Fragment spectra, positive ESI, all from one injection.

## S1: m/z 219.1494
219.149: I = 13 = precursor
203.143: I = 2
201.103: I = 2
201.075: I = 3
174.128: I = 100 = C12H16N+ (CH3NO lost)
157.101: I = 4
129.070: I = 3
120.081: I = 47 = C8H10N+ (C5H9NO lost)
117.070: I = 7 = C9H9+
105.070: I = 4
91.055: I = 2
72.081: I = 23 = C4H10N+
70.066: I = 4
55.055: I = 3
Interpretation: Ion formula C13H19N2O+; adduct and structure open. Likely class: Carboxylic acids and derivatives. Observed at 136 s.
Candidates, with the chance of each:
- 3-benzyl-6,6-dimethylpiperazin-2-one, CC1(C)CNC(Cc2ccccc2)C(=O)N1 as [M+H]+: 15%
- 2-[(2-hydroxy-2-phenylethyl)amino]-3-methylbutanamide, CC(C)C(NCC(O)c1ccccc1)C(N)=O as [M+H-H2O]+: 4%
- something else: 81%

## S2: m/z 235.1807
235.177: I = 4
218.059: I = 2
218.033: I = 1
207.112: I = 1
179.106: I = 1
151.050: I = 1
146.096: I = 1
139.050: I = 1
122.097: I = 36 = C8H12N+
105.070: I = 30 = C8H9+
86.097: I = 100 = C5H12N+
69.070: I = 2
57.070: I = 1
Interpretation: Likely formula C14H22N2O ([M+H]+, ion C14H23N2O+). Likely class: Carboxylic acids and derivatives. Observed at 136 s.

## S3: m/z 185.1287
185.128: I = 54 = precursor
157.134: I = 7 = C8H17N2O+ (CO lost)
143.082: I = 15 = C6H11N2O2+ (C3H6 lost)
140.107: I = 4 = C8H14NO+ (CH3NO lost)
115.087: I = 4 = C5H11N2O+ (C4H6O lost)
114.092: I = 2
112.112: I = 2
101.035: I = 2
86.097: I = 9 = C5H12N+ (C4H5NO2 lost)
74.097: I = 7 = C4H12N+
72.081: I = 100 = C4H10N+
58.066: I = 5 = C3H8N+
57.071: I = 1
55.055: I = 9 = C4H7+
Interpretation: Ion formula C9H17N2O2+; adduct and structure open. Observed at 137 s.

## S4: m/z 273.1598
256.133: I = 100 = C16H18NO2+ (NH3 lost)
214.086: I = 20
210.128: I = 23 = C15H16N+ (CH5NO2 lost)
200.144: I = 31 = C14H18N+ (C2H3NO2 lost)
200.071: I = 8 = C12H10NO2+ (C4H11N lost)
196.112: I = 69 = C14H14N+ (C2H7NO2 lost)
188.071: I = 16 = C11H10NO2+ (C5H11N lost)
168.081: I = 67 = C12H10N+
153.139: I = 13 = C9H17N2+
146.060: I = 11 = C9H8NO+
144.081: I = 24 = C10H10N+
144.045: I = 8 = C9H6NO+
130.065: I = 21 = C9H8N+
121.065: I = 16 = C8H9O+
Interpretation: Likely formula C16H20N2O2 ([M+H]+, ion C16H21N2O2+). Observed at 137 s.

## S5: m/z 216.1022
216.102: I = 92 = precursor
199.075: I = 100 = C13H11O2+ (NH3 lost)
188.126: I = 11
187.076: I = 14 = C12H11O2+ (CH3N lost)
171.081: I = 14 = C12H11O+ (CH3NO lost)
159.081: I = 7 = C11H11O+ (C2H3NO lost)
155.086: I = 11 = C12H11+ (CH3NO2 lost)
153.070: I = 7 = C12H9+ (CH5NO2 lost)
143.086: I = 7 = C11H11+ (C2H3NO2 lost)
138.055: I = 12 = C7H8NO2+ (C6H6 lost)
105.034: I = 32 = C7H5O+
86.061: I = 22 = C4H8NO+
57.071: I = 9 = C4H9+
56.050: I = 10 = C3H6N+
Interpretation: Likely formula C13H13NO2 ([M+H]+, ion C13H14NO2+). Observed at 138 s.

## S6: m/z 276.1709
276.171: I = 100 = precursor
248.176: I = 17 = C14H22N3O+ (CO lost)
231.149: I = 20 = C14H19N2O+ (CH3NO lost)
209.128: I = 23 = C11H17N2O2+ (C4H5N lost)
201.102: I = 3 = C12H13N2O+ (C3H9NO lost)
193.134: I = 5 = C11H17N2O+ (C4H5NO lost)
179.118: I = 13 = C10H15N2O+ (C5H7NO lost)
135.092: I = 5 = C8H11N2+
134.097: I = 19 = C9H12N+
130.065: I = 5 = C9H8N+
125.071: I = 8 = C6H9N2O+
105.070: I = 5 = C8H9+
84.081: I = 6 = C5H10N+
70.066: I = 17 = C4H8N+
Interpretation: Ion formula C15H22N3O2+; adduct and structure open. Observed at 139 s.

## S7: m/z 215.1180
215.118: I = 100 = precursor
200.095: I = 1
199.087: I = 1
187.123: I = 4 = C12H15N2+ (CO lost)
174.091: I = 1
145.065: I = 1
139.087: I = 29 = C7H11N2O+ (C6H4 lost)
121.076: I = 14 = C7H9N2+ (C6H6O lost)
107.049: I = 1
81.045: I = 1
80.050: I = 4 = C5H6N+
53.039: I = 1
Interpretation: Ion formula C13H15N2O+; adduct and structure open. Possibly formed in the source. Observed at 139 s.

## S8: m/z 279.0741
279.074: I = 52 = precursor
261.137: I = 2
238.017: I = 2
221.827: I = 4
192.113: I = 2
159.092: I = 100 = C10H11N2+
149.108: I = 12
121.065: I = 87 = C8H9O+
120.081: I = 27 = C8H10N+
118.065: I = 2
93.070: I = 7 = C7H9+
91.055: I = 3
86.097: I = 4
70.066: I = 2
Interpretation: Ion formula C14H12N2NaO3+; adduct and structure open. This ion alone may not settle the call. Observed at 140 s.

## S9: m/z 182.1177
182.118: I = 100 = precursor
164.107: I = 7 = C10H14NO+ (H2O lost)
154.142: I = 9
154.123: I = 5 = C9H16NO+ (CO lost)
140.071: I = 23 = C7H10NO2+ (C3H6 lost)
136.112: I = 6 = C9H14N+ (CH2O2 lost)
135.081: I = 11 = C9H11O+ (CH5NO lost)
126.055: I = 8 = C6H8NO2+ (C4H8 lost)
123.081: I = 5 = C8H11O+ (C2H5NO lost)
121.101: I = 5 = C9H13+ (CH3NO2 lost)
112.076: I = 17 = C6H10NO+ (C4H6O lost)
107.086: I = 5 = C8H11+ (C2H5NO2 lost)
98.061: I = 17 = C5H8NO+ (C5H8O lost)
93.071: I = 7 = C7H9+ (C3H7NO2 lost)
Interpretation: Ion formula C10H16NO2+; adduct and structure open. Observed at 140 s.

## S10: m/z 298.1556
298.155: I = 100 = precursor
270.160: I = 19 = C16H20N3O+ (CO lost)
238.098: I = 28 = C14H12N3O+ (C3H8O lost)
227.081: I = 9 = C13H11N2O2+ (C4H9N lost)
220.892: I = 9
211.086: I = 8 = C13H11N2O+ (C4H9NO lost)
199.087: I = 22 = C12H11N2O+ (C5H9NO lost)
185.071: I = 11 = C11H9N2O+
184.076: I = 47 = C12H10NO+
159.092: I = 9 = C10H11N2+
157.076: I = 36 = C10H9N2+
144.044: I = 10 = C9H6NO+
130.065: I = 28 = C9H8N+
86.097: I = 9 = C5H12N+
Interpretation: The ion is best explained as C17H20N3O2+. Observed at 141 s.

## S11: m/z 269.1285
269.128: I = 66 = precursor
252.102: I = 4 = C16H14NO2+ (NH3 lost)
241.134: I = 100 = C15H17N2O+ (CO lost)
224.108: I = 1
223.123: I = 8 = C15H15N2+ (CH2O2 lost)
208.100: I = 1
206.097: I = 3
196.112: I = 12 = C14H14N+ (C2H3NO2 lost)
183.091: I = 3
182.081: I = 1
167.073: I = 3
Interpretation: Likely formula C16H16N2O2 ([M+H]+, ion C16H17N2O2+). Observed at 142 s.
Candidates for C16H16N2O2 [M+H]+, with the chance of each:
- 1-butyl-9H-pyrido[3,4-b]indole-3-carboxylic acid, CCCCc1nc(C(=O)O)cc2c1[nH]c1ccccc12: 35%
- CC(C)Cc1nc(C(=O)O)cc2c1[nH]c1ccccc12 (in silico): 12%
- something else: 53%

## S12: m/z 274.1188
257.092: I = 64 = C14H13N2O3+ (NH3 lost)
229.097: I = 100 = C13H13N2O2+ (CH3NO lost)
219.077: I = 3
201.066: I = 5 = C11H9N2O2+ (C3H7NO lost)
190.050: I = 8 = C10H8NO3+ (C4H8N2 lost)
189.066: I = 3
186.092: I = 4
172.039: I = 6 = C10H6NO2+
162.055: I = 4
144.081: I = 4 = C10H10N+
130.050: I = 38 = C5H8NO3+
112.040: I = 13 = C5H6NO2+
86.061: I = 6 = C4H8NO+
69.034: I = 7 = C4H5O+
Interpretation: Ion formula C14H16N3O3+; adduct and structure open. Observed at 142 s.

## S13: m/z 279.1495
279.150: I = 48 = precursor
159.092: I = 100 = C10H11N2+
150.092: I = 1
149.107: I = 2
121.065: I = 83 = C8H9O+
120.081: I = 2
118.066: I = 2
105.070: I = 9 = C8H9+
103.055: I = 2
93.070: I = 6 = C7H9+
91.055: I = 3
Interpretation: Likely formula C18H18N2O ([M+H]+, ion C18H19N2O+). Likely class: Quinolines and derivatives. Observed at 142 s.
Candidates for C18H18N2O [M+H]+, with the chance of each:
- 4-[2-(quinolin-2-ylmethylamino)ethyl]phenol, Oc1ccc(CCNCc2ccc3ccccc3n2)cc1: 15%
- 4-[2-[(2-methylquinolin-4-yl)amino]ethyl]phenol, Cc1cc(NCCc2ccc(O)cc2)c2ccccc2n1: 15%
- something else: 70%

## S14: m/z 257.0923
257.090: I = 13
229.097: I = 100 = C13H13N2O2+ (CO lost)
219.076: I = 8 = C11H11N2O3+ (C3H2 lost)
201.066: I = 7 = C11H9N2O2+ (C3H4O lost)
190.050: I = 10 = C10H8NO3+ (C4H5N lost)
172.039: I = 17 = C10H6NO2+ (C4H7NO lost)
162.055: I = 11 = C9H8NO2+ (C5H5NO lost)
130.050: I = 94 = C5H8NO3+
120.045: I = 9 = C7H6NO+
116.050: I = 13 = C8H6N+
112.040: I = 34 = C5H6NO2+
86.061: I = 11 = C4H8NO+
84.045: I = 16 = C4H6NO+
69.034: I = 28 = C4H5O+
Interpretation: Ion formula C14H13N2O3+; adduct and structure open. Possibly an in-source product of S12. Observed at 142 s.

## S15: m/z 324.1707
324.171: I = 8 = precursor
303.332: I = 4
264.121: I = 5
195.113: I = 4 = C10H15N2O2+
193.097: I = 63 = C10H13N2O2+
165.102: I = 100 = C9H13N2O+
137.108: I = 3
132.081: I = 6 = C9H10N+
130.065: I = 12 = C9H8N+
121.065: I = 6 = C8H9O+
86.097: I = 6 = C5H12N+
74.097: I = 14 = C4H12N+
72.081: I = 11 = C4H10N+
70.066: I = 4 = C4H8N+
Interpretation: Tentative composition C19H22N3O2+. Observed at 142 s.

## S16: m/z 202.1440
202.142: I = 1
156.138: I = 3
132.102: I = 39 = C6H14NO2+ (C4H6O lost)
86.097: I = 100 = C5H12N+
71.050: I = 15 = C4H7O+
Interpretation: Likely formula C10H19NO3 ([M+H]+, ion C10H20NO3+). Observed at 143 s.

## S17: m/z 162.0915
162.091: I = 66 = precursor
155.060: I = 11
145.065: I = 100 = C10H9O+ (NH3 lost)
144.081: I = 4
120.081: I = 9 = C8H10N+ (C2H2O lost)
119.086: I = 8 = C9H11+ (HNCO lost)
118.065: I = 2
117.070: I = 93 = C9H9+ (CH3NO lost)
115.055: I = 2
103.055: I = 2
91.055: I = 48 = C7H7+ (C3H5NO lost)
84.045: I = 3
Interpretation: Ion formula C10H12NO+; adduct and structure open. Observed at 143 s.

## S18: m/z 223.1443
223.144: I = 27 = precursor
219.230: I = 1
195.149: I = 100 = C11H19N2O+ (CO lost)
195.115: I = 2
177.139: I = 2
167.154: I = 27 = C10H19N2+ (C2O2 lost)
139.086: I = 4
138.128: I = 5 = C9H16N+ (C3H3NO2 lost)
130.050: I = 2
128.071: I = 6 = C6H10NO2+ (C6H9N lost)
123.081: I = 2
110.061: I = 2
84.081: I = 2
82.066: I = 26 = C5H8N+
Interpretation: Ion formula C12H19N2O2+; adduct and structure open. Likely class: Carboxylic acids and derivatives. Observed at 144 s.

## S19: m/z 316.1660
316.164: I = 21 = precursor
298.155: I = 100 = C17H20N3O2+ (H2O lost)
270.160: I = 47 = C16H20N3O+ (CH2O2 lost)
243.149: I = 37 = C15H19N2O+ (C2H3NO2 lost)
185.107: I = 28
183.113: I = 22 = C9H15N2O2+
175.087: I = 78 = C10H11N2O+
171.113: I = 54 = C8H15N2O2+
158.060: I = 40 = C10H8NO+
157.076: I = 61 = C10H9N2+
155.118: I = 32 = C8H15N2O+
146.060: I = 31 = C9H8NO+
130.065: I = 36 = C9H8N+
86.097: I = 46 = C5H12N+
Interpretation: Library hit: c1cccc2c1C1(O)CC3C(=O)NC(CC(C)C)C(=O)N3C1N2; C17H21N3O3; [M+H]+. Isomers are not excluded. Observed at 144 s.

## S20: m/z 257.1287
257.128: I = 71 = precursor
229.133: I = 1
146.060: I = 35 = C9H8NO+
84.081: I = 100 = C5H10N+
56.050: I = 1
Interpretation: Ion formula C15H17N2O2+; adduct and structure open. Observed at 146 s.

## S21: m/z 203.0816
203.081: I = 100 = precursor
185.108: I = 12
175.087: I = 13 = C10H11N2O+ (CO lost)
148.076: I = 2 = C9H10NO+ (C2HNO lost)
130.065: I = 5 = C9H8N+ (C2H3NO2 lost)
111.056: I = 3 = C5H7N2O+ (C6H4O lost)
111.044: I = 3 = C6H7O2+ (C5H4N2 lost)
110.060: I = 15 = C6H8NO+ (C5H3NO lost)
110.047: I = 2 = C5H6N2O+•
94.042: I = 2 = C6H6O+•
94.029: I = 2 = C5H4NO+
82.065: I = 2 = C5H8N+
65.039: I = 2 = C5H5+
56.050: I = 2 = C3H6N+
Interpretation: Ion formula C11H11N2O2+; adduct and structure open. Possibly formed in the source. Observed at 146 s.

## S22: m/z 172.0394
172.039: I = 100 = precursor
148.977: I = 1
144.081: I = 1
144.045: I = 20 = C9H6NO+ (CO lost)
134.060: I = 7
116.050: I = 20 = C8H6N+ (C2O2 lost)
92.050: I = 1
89.071: I = 1
89.039: I = 1 = C7H5+ (C3HNO2 lost)
72.045: I = 1
65.039: I = 2
57.071: I = 1
Interpretation: Ion formula C10H6NO2+; adduct and structure open. Observed at 146 s.

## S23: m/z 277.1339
277.135: I = 28 = precursor
260.106: I = 14
164.070: I = 7
158.060: I = 100 = C10H8NO+
145.088: I = 14 = C10H11N+•
144.081: I = 16 = C10H10N+
130.065: I = 20 = C9H8N+
120.081: I = 7 = C8H10N+
119.073: I = 15 = C8H9N+•
118.065: I = 6 = C8H8N+
105.070: I = 13 = C8H9+
91.054: I = 10 = C7H7+
86.097: I = 15
70.066: I = 10 = C4H8N+
Interpretation: Ion formula C18H17N2O+; adduct and structure open. Observed at 148 s.

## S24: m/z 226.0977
226.098: I = 100 = precursor
198.133: I = 1
198.103: I = 6 = C12H12N3+ (CO lost)
183.091: I = 2
182.084: I = 1
181.077: I = 1
157.076: I = 16 = C10H9N2+ (C3H3NO lost)
156.081: I = 1 = C11H10N+ (C2H2N2O lost)
156.068: I = 1
130.065: I = 3 = C9H8N+ (C4H4N2O lost)
Interpretation: Likely formula C13H11N3O ([M+H]+, ion C13H12N3O+). Observed at 148 s.
Candidates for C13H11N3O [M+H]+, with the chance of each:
- 5-[(Z)-indol-3-ylidenemethyl]-2-methyl-1H-imidazol-4-ol, Cc1nc(O)c(C=C2C=Nc3ccccc32)[nH]1: 48%
- 5-(indol-2-ylidenemethyl)-2-methyl-1H-imidazol-4-ol, Cc1nc(O)c(C=C2C=c3ccccc3=N2)[nH]1: 18%
- something else: 34%

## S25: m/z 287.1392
287.138: I = 4 = precursor
245.129: I = 87 = C14H17N2O2+ (C2H2O lost)
242.128: I = 4
241.098: I = 4 = C14H13N2O2+ (C2H6O lost)
204.102: I = 15 = C12H14NO2+ (C4H5NO lost)
203.118: I = 25 = C12H15N2O+ (C4H4O2 lost)
130.065: I = 12 = C9H8N+
128.107: I = 6 = C7H14NO+
125.071: I = 18 = C6H9N2O+
121.065: I = 100 = C8H9O+
93.070: I = 5 = C7H9+
86.097: I = 11 = C5H12N+
86.061: I = 4 = C4H8NO+
83.061: I = 6 = C4H7N2+
Interpretation: Ion formula C16H19N2O3+; adduct and structure open. Observed at 149 s.

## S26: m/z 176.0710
176.071: I = 100 = precursor
158.060: I = 18 = C10H8NO+ (H2O lost)
148.112: I = 2
148.097: I = 3
148.076: I = 2 = C9H10NO+ (CO lost)
134.079: I = 7
134.060: I = 31 = C8H8NO+ (C2H2O lost)
131.050: I = 4 = C9H7O+ (CH3NO lost)
130.065: I = 37 = C9H8N+ (CH2O2 lost)
125.003: I = 2
120.081: I = 3 = C8H10N+ (C2O2 lost)
118.065: I = 10 = C8H8N+ (C2H2O2 lost)
105.034: I = 16 = C7H5O+ (C3H5NO lost)
103.055: I = 2 = C8H7+ (C2H3NO2 lost)
Interpretation: Likely formula C10H9NO2 ([M+H]+, ion C10H10NO2+). Observed at 150 s.

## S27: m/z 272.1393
272.139: I = 36 = precursor
255.112: I = 7
244.145: I = 15 = C14H18N3O+ (CO lost)
227.118: I = 38 = C14H15N2O+ (CH3NO lost)
213.067: I = 8 = C12H9N2O2+ (C3H9N lost)
182.990: I = 5
173.071: I = 100 = C10H9N2O+ (C5H9NO lost)
166.995: I = 6
159.092: I = 11 = C10H11N2+
158.060: I = 7 = C10H8NO+
146.060: I = 6 = C9H8NO+
144.081: I = 10 = C10H10N+
113.071: I = 7 = C5H9N2O+
70.066: I = 12 = C4H8N+
Interpretation: Tentative composition C15H18N3O2+. Observed at 150 s.

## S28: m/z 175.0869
175.087: I = 100 = precursor
169.949: I = 5
160.106: I = 2
157.076: I = 4 = C10H9N2+ (H2O lost)
151.938: I = 29
134.060: I = 3
133.928: I = 9
133.076: I = 71 = C8H9N2+ (C2H2O lost)
132.069: I = 6
130.065: I = 9 = C9H8N+ (CH3NO lost)
119.086: I = 3
106.065: I = 5 = C7H8N+ (C3H3NO lost)
92.901: I = 13
91.055: I = 3 = C7H7+ (C3H4N2O lost)
Interpretation: Ion formula C10H11N2O+; adduct and structure open. Possibly formed in the source. Observed at 150 s.

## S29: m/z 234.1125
219.104: I = 9
216.102: I = 22 = C13H14NO2+ (H2O lost)
189.147: I = 6
188.107: I = 100 = C12H14NO+ (CH2O2 lost)
160.112: I = 6 = C11H14N+ (C2H2O3 lost)
131.049: I = 75 = C9H7O+
121.085: I = 9
120.081: I = 7 = C8H10N+
117.070: I = 6 = C9H9+
105.034: I = 8 = C7H5O+
103.055: I = 9 = C8H7+
91.055: I = 14 = C7H7+
86.061: I = 18 = C4H8NO+
82.066: I = 7 = C5H8N+
Interpretation: Likely formula C13H15NO3 ([M+H]+, ion C13H16NO3+). Observed at 150 s.

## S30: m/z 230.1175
230.118: I = 15 = precursor
213.091: I = 4
212.107: I = 100 = C14H14NO+ (H2O lost)
188.107: I = 11 = C12H14NO+ (C2H2O lost)
184.112: I = 5 = C13H14N+ (CH2O2 lost)
182.100: I = 4
170.060: I = 6 = C11H8NO+ (C3H8O lost)
160.112: I = 6 = C11H14N+ (C3H2O2 lost)
159.104: I = 3
156.081: I = 3
105.070: I = 19 = C8H9+
85.065: I = 8 = C5H9O+
69.034: I = 2
57.071: I = 7 = C4H9+
Interpretation: Likely formula C14H15NO2 ([M+H]+, ion C14H16NO2+). Observed at 151 s.
Candidates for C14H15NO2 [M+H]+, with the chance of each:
- 1-(1H-indol-3-yl)-4-methylpentane-1,2-dione, CC(C)CC(=O)C(=O)c1c[nH]c2ccccc12: 6%
- C#Cc1ccccc1NC(=O)CCCC(C)=O (in silico): 4%
- something else: 90%

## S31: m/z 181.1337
181.134: I = 100 = precursor
166.110: I = 2
163.123: I = 4 = C10H15N2+ (H2O lost)
153.139: I = 29 = C9H17N2+ (CO lost)
153.102: I = 3 = C8H13N2O+ (C2H4 lost)
152.095: I = 26 = C8H12N2O+•
151.087: I = 1 = C8H11N2O+ (C2H6 lost)
125.071: I = 3 = C6H9N2O+ (C4H8 lost)
111.092: I = 2 = C6H11N2+ (C4H6O lost)
97.077: I = 9 = C5H9N2+ (C5H8O lost)
96.081: I = 3 = C6H10N+ (C4H7NO lost)
85.077: I = 2 = C4H9N2+ (C6H8O lost)
70.066: I = 2 = C4H8N+
68.050: I = 2 = C4H6N+
Interpretation: Ion formula C10H17N2O+; adduct and structure open. Observed at 151 s.

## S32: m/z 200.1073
200.107: I = 100 = precursor
182.096: I = 8 = C13H12N+ (H2O lost)
172.112: I = 47 = C12H14N+ (CO lost)
172.077: I = 1
158.097: I = 5 = C11H12N+ (C2H2O lost)
157.101: I = 11 = C12H13+ (HNCO lost)
155.086: I = 6 = C12H11+ (CH3NO lost)
143.085: I = 1
129.070: I = 22 = C10H9+ (C3H5NO lost)
122.060: I = 5 = C7H8NO+ (C6H6 lost)
117.070: I = 1
115.055: I = 4 = C9H7+ (C4H7NO lost)
91.055: I = 1
74.097: I = 2
Interpretation: Ion formula C13H14NO+; adduct and structure open. Observed at 152 s.

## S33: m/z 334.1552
258.022: I = 1
257.109: I = 1
217.097: I = 4 = C12H13N2O2+
205.098: I = 3 = C11H13N2O2+
200.071: I = 1
190.123: I = 2
188.071: I = 14 = C11H10NO2+
146.060: I = 3 = C9H8NO+
144.081: I = 27 = C10H10N+
130.065: I = 100 = C9H8N+ indolylmethyl (quinolinium)
74.097: I = 1
Interpretation: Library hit: O=C(O)C(Cc1c[nH]c2ccccc12)NCc1c[nH]c2ccccc12; C20H19N3O2; [M+H]+. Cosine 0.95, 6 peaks. Observed at 152 s.

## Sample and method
Organism or sample type: Bacillus subtilis
Treatment: untreated control
Project: ChemProp2-Xenobiotic Metabolism
